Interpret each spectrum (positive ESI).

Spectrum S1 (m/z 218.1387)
183.1014 100 C10H15O3+ (loss of H2O + NH3)
99.0444 27 C5H7O2+
165.0909 22 C10H13O2+ (loss of 2 H2O + NH3)
184.1048 13
155.1065 13 C9H15O2+ (loss of CH5NO2)
127.0753 6 C7H11O2+ (loss of C3H9NO2)
123.0805 6
137.0960 6 C9H13O+ (loss of CH7NO3)
141.0908 5 C8H13O2+ (loss of C2H7NO2)
125.0598 4
100.1124 3
95.0858 3
166.0942 3
147.0803 2
ID: Ion C10H20NO4+, likely [M+NH4]+ of C10H16O4; structure open. RT = 1.5 min.
Possible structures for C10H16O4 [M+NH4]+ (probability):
- 0.18 6,9-dioxo-decanoic acid, CC(=O)CCC(=O)CCCCC(=O)O
- 0.82 none of these

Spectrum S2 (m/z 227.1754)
227.1751 100 precursor
209.1647 27 C12H21N2O+ (loss of H2O)
100.1124 24 C6H14N+
96.0811 16 C6H10N+
114.0915 15 C6H12NO+
210.1679 4
113.1075 3 C6H13N2+
109.0650 2 C7H9O+
151.0753 2
165.0912 2
183.1014 2
123.0805 2
79.0548 2 C6H7+
149.0959 2 C10H13O+ (loss of C2H10N2O)
ID: Ion formula C12H23N2O2+; adduct and structure open. RT = 1.5 min

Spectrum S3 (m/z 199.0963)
181.0857 100 C10H13O3+ (loss of H2O)
99.0444 71 C5H7O2+
114.0915 55
183.1015 50
93.0703 25 C7H9+
121.0649 23 C8H9O+ (loss of C2H6O3)
165.0909 22
155.1064 22 C9H15O2+ (loss of CO2)
95.0495 20 C6H7O+
127.0754 17 C7H11O2+ (loss of C3H4O2)
95.0859 17 C7H11+
97.0652 16 C6H9O+
141.0909 15 C8H13O2+ (loss of C2H2O2)
137.0960 15 C9H13O+ (loss of CH2O3)
ID: Ion C10H15O4+, likely [M+H]+ of C10H14O4; structure open. RT = 1.5 min

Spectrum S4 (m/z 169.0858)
123.0806 100
141.0545 70 C7H9O3+ (loss of C2H4)
95.0859 58 C7H11+ (loss of C2H2O3)
169.0858 36 precursor
151.0752 32 C9H11O2+ (loss of H2O)
109.0287 25 C6H5O2+ (loss of C3H8O)
127.0754 23 C7H11O2+ (loss of C2H2O)
81.0704 23 C6H9+ (loss of C3H4O3)
109.0650 21 C7H9O+ (loss of C2H4O2)
125.0597 17 C7H9O2+ (loss of C2H4O)
79.0548 17 C6H7+ (loss of C3H6O3)
105.0701 14 C8H9+ (loss of CH2O2 + H2O)
111.0443 13 C6H7O2+ (loss of C3H6O)
126.0312 13 C6H6O3+•
ID: Ion formula C9H13O3+; adduct and structure open. RT = 1.6 min

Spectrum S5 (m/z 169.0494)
141.0545 100 C7H9O3+ (loss of CO)
169.0493 58 precursor
109.0650 43
109.0286 37 C6H5O2+ (loss of C2H4O2)
111.0442 26 C6H7O2+ (loss of C2H2O2)
126.0311 20 C6H6O3+•
123.0805 17
151.0752 16
81.0704 11 C6H9+ (loss of C2O4)
142.0578 9
123.1169 8
81.0340 7 C5H5O+ (loss of C3H4O3)
95.0859 6
107.0858 5
ID: Ion formula C8H9O4+; adduct and structure open. RT = 1.7 min

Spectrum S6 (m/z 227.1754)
227.1751 100 precursor
95.0495 26 C6H7O+
96.0811 15 C6H10N+
99.0444 11 C5H7O2+
209.1651 11 C12H21N2O+ (loss of H2O)
114.0915 11 C6H12NO+
153.0908 10 C9H13O2+ (loss of C3H10N2)
167.0701 7
109.0650 6 C7H9O+
100.1124 4 C6H14N+
123.0805 4
169.1220 4 C10H17O2+ (loss of C2H6N2)
109.1014 3 C8H13+
110.0603 3 C6H8NO+
ID: Best ion formula, uncertain: C12H23N2O2+. RT = 1.8 min

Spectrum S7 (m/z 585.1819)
139.0389 100 C7H7O3+
123.0442 54 C7H7O2+
291.0860 42 C15H15O6+
165.0546 25 C9H9O3+
271.0811 15 C12H15O7+
147.0439 12 C9H7O2+
235.0597 11 C12H11O5+
140.0423 9
205.0493 9 C11H9O4+
292.0898 8
97.0288 7 C5H5O2+
163.0390 7 C9H7O3+
85.0289 7 C4H5O2+
151.0390 7 C8H7O3+
ID: Ion formula C26H33O15+; adduct and structure open. Likely class: Flavonoids. RT = 1.7 min

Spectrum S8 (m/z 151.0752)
123.0806 100
95.0496 28 C6H7O+ (loss of C3H4O)
105.0702 20 C8H9+ (loss of CH2O2)
95.0859 17 C7H11+ (loss of C2O2)
151.0754 14 precursor
91.0546 12 C7H7+ (loss of C2H4O2)
107.0858 11 C8H11+ (loss of CO2)
93.0703 10 C7H9+ (loss of C2H2O2)
124.0838 10
109.0650 9 C7H9O+ (loss of C2H2O)
79.0548 8 C6H7+ (loss of C3H4O2)
81.0704 7 C6H9+ (loss of C3H2O2)
111.0807 7
109.0527 6
ID: Ion formula C9H11O2+; adduct and structure open. Possibly an in-source product of S4. RT = 1.6 min

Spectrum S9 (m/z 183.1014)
125.0597 100 C7H9O2+ (loss of C3H6O)
165.0909 86 C10H13O2+ (loss of H2O)
123.0805 65
137.0960 57 C9H13O+ (loss of CH2O2)
99.0444 51 C5H7O2+ (loss of C5H8O)
183.1014 47 precursor
97.0651 46 C6H9O+ (loss of C4H6O2)
93.0703 39 C7H9+ (loss of C3H6O3)
95.0859 34 C7H11+ (loss of C3H4O3)
147.0802 27 C10H11O+ (loss of 2 H2O)
155.1064 21 C9H15O2+ (loss of CO)
119.0857 21 C9H11+ (loss of CH2O2 + H2O)
81.0704 14 C6H9+
109.1014 12 C8H13+ (loss of C2H2O3)
ID: Ion formula C10H15O3+; adduct and structure open. RT = 1.6 min

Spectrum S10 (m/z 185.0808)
153.0545 100 C8H9O3+ (loss of CH4O)
185.0807 40 precursor
125.0598 38 C7H9O2+ (loss of C2H4O2)
154.0621 29 C8H10O3+•
170.0571 8
139.0389 6 C7H7O3+ (loss of C2H6O)
155.0336 6 C7H7O4+ (loss of C2H6)
110.0365 6
151.0390 6
123.0442 4 C7H7O2+ (loss of C2H6O2)
139.0752 4
127.0390 4 C6H7O3+ (loss of C3H6O)
126.0629 4
155.0663 3
ID: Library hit: 3,4,5-Trimethoxyphenol; C9H12O4; [M+H]+; COc1cc(O)cc(OC)c1OC. Compound class: Phenols. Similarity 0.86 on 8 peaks. RT = 1.7 min

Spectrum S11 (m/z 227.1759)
227.1752 100 precursor
96.0812 13 C6H10N+
209.1654 7 C12H21N2O+ (loss of H2O)
114.0915 5 C6H12NO+
100.1124 3 C6H14N+
125.0962 2
113.1076 2 C6H13N2+
123.0805 2
167.0700 2
109.1014 2 C8H13+
99.0444 1 C5H7O2+
109.0651 1 C7H9O+
125.0598 1 C7H9O2+
149.0960 1 C10H13O+ (loss of C2H10N2O)
ID: Ion formula C12H23N2O2+; adduct and structure open. RT = 1.7 min

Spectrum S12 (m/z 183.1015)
125.0597 100 C7H9O2+ (loss of C3H6O)
165.0908 80 C10H13O2+ (loss of H2O)
99.0443 75 C5H7O2+ (loss of C5H8O)
137.0959 60 C9H13O+ (loss of CH2O2)
123.0805 57
183.1013 54 precursor
97.0651 34 C6H9O+ (loss of C4H6O2)
95.0859 33 C7H11+ (loss of C3H4O3)
155.1064 32 C9H15O2+ (loss of CO)
93.0702 30 C7H9+ (loss of C3H6O3)
147.0802 23 C10H11O+ (loss of 2 H2O)
109.1013 19 C8H13+ (loss of C2H2O3)
119.0856 19 C9H11+ (loss of CH2O2 + H2O)
127.0752 15 C7H11O2+ (loss of C3H4O)
ID: Ion formula C10H15O3+; adduct and structure open. RT = 1.6 min

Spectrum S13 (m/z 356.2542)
356.2538 100 precursor
338.2434 98 C18H32N3O3+ (loss of H2O)
114.0915 45 C6H12NO+
320.2328 28 C18H30N3O2+ (loss of 2 H2O)
339.2479 25
84.0813 21 C5H10N+
225.1594 17 C12H21N2O2+
87.0445 17 C4H7O2+
207.1490 12 C12H19N2O+
96.0812 11 C6H10N+
227.1752 9 C12H23N2O2+
215.1751 8 C11H23N2O2+
175.0964 8 C8H15O4+
236.1753 7 C13H22N3O+
ID: Ion formula C18H34N3O4+; adduct and structure open. RT = 1.7 min

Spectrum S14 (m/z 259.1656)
114.0915 100 C6H12NO+
241.1544 28 C12H21N2O3+ (loss of H2O)
214.1435 14 C11H20NO3+ (loss of CH3NO)
259.1650 11 precursor
96.0811 10 C6H10N+
159.1127 9 C7H15N2O2+
115.0948 8
167.0701 8 C9H11O3+ (loss of C3H12N2O)
195.1491 7 C11H19N2O+ (loss of CH2O2 + H2O)
100.0760 6 C5H10NO+
101.0600 6 C5H9O2+
216.1593 5 C11H22NO3+ (loss of HNCO)
198.1483 5 C11H20NO2+ (loss of CH3NO2)
213.1593 5 C11H21N2O2+ (loss of CH2O2)
ID: Ion C12H23N2O4+, likely [M+H]+ of C12H22N2O4; structure open. RT = 1.7 min

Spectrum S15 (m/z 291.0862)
139.0387 100 C7H7O3+
123.0440 51 C7H7O2+
147.0437 19 C9H7O2+
165.0543 17 C9H9O3+
207.0648 9 C11H11O4+ (loss of C4H4O2)
140.0419 9
161.0594 5 C10H9O2+
124.0472 5
291.0855 5 precursor
179.0699 3 C10H11O3+
151.0387 3 C8H7O3+
119.0491 2 C8H7O+
148.0470 2
166.0576 2
ID: Neutral formula C15H14O6 ([M+H]+); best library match epicatechin, SMILES Oc1cc(O)c2c(c1)OC(c1ccc(O)c(O)c1)C(O)C2. The isomer 3`,4,4`,5,7-Pentahydroxyflavan (Oc1cc(O)c2c(c1)OC(c1ccc(O)c(O)c1)CC2O) fits about as well. Belongs to Phenylpropanoids and polyketides / Flavonoids. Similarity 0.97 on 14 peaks. RT = 1.7 min

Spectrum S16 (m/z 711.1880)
127.0390 100 C6H7O3+
139.0388 97 C7H7O3+
163.0388 53 C9H7O3+
291.0858 44 C15H15O6+
247.0596 43 C13H11O5+
123.0440 42 C7H7O2+
409.0909 39 C22H17O8+
289.0705 35 C15H13O6+
287.0548 31 C15H11O6+
259.0599 27 C14H11O5+
271.0645 27
135.0442 27 C8H7O2+
275.0550 26 C14H11O6+
151.0388 22 C8H7O3+
ID: Ion C35H35O16+, likely [M+H]+ of C35H34O16; structure open. RT = 1.6 min.
Possible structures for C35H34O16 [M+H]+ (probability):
- 0.16 Oc1cc(O)c2c(c1)OC(c1ccc(O)c(O)c1)C(OC1OCC(O)C(O)C1O)C2c1c(O)cc(O)c2c1OC(c1ccc(O)c(O)c1)C(O)C2 (in silico)
- 0.06 Oc1cc(O)c2c(c1)OC(c1ccc(O)c(O)c1)C(O)C2c1c(OC2OCC(O)C(O)C2O)cc(O)c2c1OC(c1ccc(O)c(O)c1)C(O)C2
- 0.78 none of these

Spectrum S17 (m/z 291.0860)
139.0388 100 C7H7O3+
123.0442 61 C7H7O2+
165.0545 20 C9H9O3+
147.0440 15 C9H7O2+
207.0650 11 C11H11O4+ (loss of C4H4O2)
140.0421 8
259.1146 8
291.0857 7 precursor
161.0594 5 C10H9O2+
124.0476 5
95.0494 5 C6H7O+
273.1311 4
151.0772 4
151.0408 4
ID: [M+H]+ of epicatechin (C15H14O6); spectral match. Oc1cc(O)c2c(c1)OC(c1ccc(O)c(O)c1)C(O)C2 Alternative with the same formula: 3`,4,4`,5,7-Pentahydroxyflavan (Oc1cc(O)c2c(c1)OC(c1ccc(O)c(O)c1)CC2O). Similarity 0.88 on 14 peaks. Co-elutes with S16, which gives this ion as a fragment: possibly formed in the source. RT = 1.5 min

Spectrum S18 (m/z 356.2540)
356.2533 100 precursor
114.0915 45 C6H12NO+
243.1699 29 C12H23N2O3+
226.1436 28 C12H20NO3+
227.1785 24
310.1429 22
339.2266 13 C18H31N2O4+ (loss of NH3)
244.2052 12 C17H26N+
130.0862 10 C6H12NO2+
130.1590 7 C8H20N+
131.1178 7 C6H15N2O+
340.2615 6
112.0761 6 C6H10NO+
209.1654 6 C12H21N2O+
ID: Ion formula C18H34N3O4+; adduct and structure open. RT = 1.5 min

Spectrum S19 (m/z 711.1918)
127.0390 100 C6H7O3+
139.0389 94 C7H7O3+
163.0387 53 C9H7O3+
247.0597 49 C13H11O5+
123.0441 48 C7H7O2+
291.0858 46 C15H15O6+
287.0546 35 C15H11O6+
409.0914 34 C22H17O8+
289.0702 33 C15H13O6+
271.0590 30
135.0440 26 C8H7O2+
275.0545 26 C14H11O6+
301.0702 22 C16H13O6+
151.0389 21 C8H7O3+
ID: Ion C35H35O16+, likely [M+H]+ of C35H34O16; structure open. RT = 1.7 min.
Possible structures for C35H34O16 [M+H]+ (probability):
- 0.16 Oc1cc(O)c2c(c1)OC(c1ccc(O)c(O)c1)C(OC1OCC(O)C(O)C1O)C2c1c(O)cc(O)c2c1OC(c1ccc(O)c(O)c1)C(O)C2 (in silico)
- 0.06 Oc1cc(O)c2c(c1)OC(c1ccc(O)c(O)c1)C(O)C2c1c(OC2OCC(O)C(O)C2O)cc(O)c2c1OC(c1ccc(O)c(O)c1)C(O)C2
- 0.78 none of these

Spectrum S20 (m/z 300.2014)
89.0602 100 C4H9O2+ from *CCOCCO
133.0859 61 C6H13O3+ from *CCOCCOCCO
283.1748 50 C12H27O7+ (loss of NH3)
177.1120 18
284.1782 8
90.0635 5
134.0893 5
195.1226 4
239.1485 3
178.1152 2
87.0445 2
107.0706 2
151.0962 1
285.1802 1
ID: Best structure, with high confidence: Hexaethylene glycol, OCCOCCOCCOCCOCCOCCO (C12H26O7, [M+NH4]+). Likely class: Organooxygen compounds. RT = 1.6 min.
Possible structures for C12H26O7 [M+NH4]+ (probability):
- 0.94 Hexaethylene glycol, OCCOCCOCCOCCOCCOCCO
- 0.06 none of these

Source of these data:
Source given for the study: Bike
Acquired on: Q Exactive
Preparation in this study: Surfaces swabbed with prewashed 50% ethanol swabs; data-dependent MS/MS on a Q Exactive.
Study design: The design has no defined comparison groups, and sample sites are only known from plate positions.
Extract: 50% ethanol swab
Material: swab of bike, helmet or lock surface
Setting: bike and helmet surfaces
Title: Wide MS Course Human Habitat Group 1
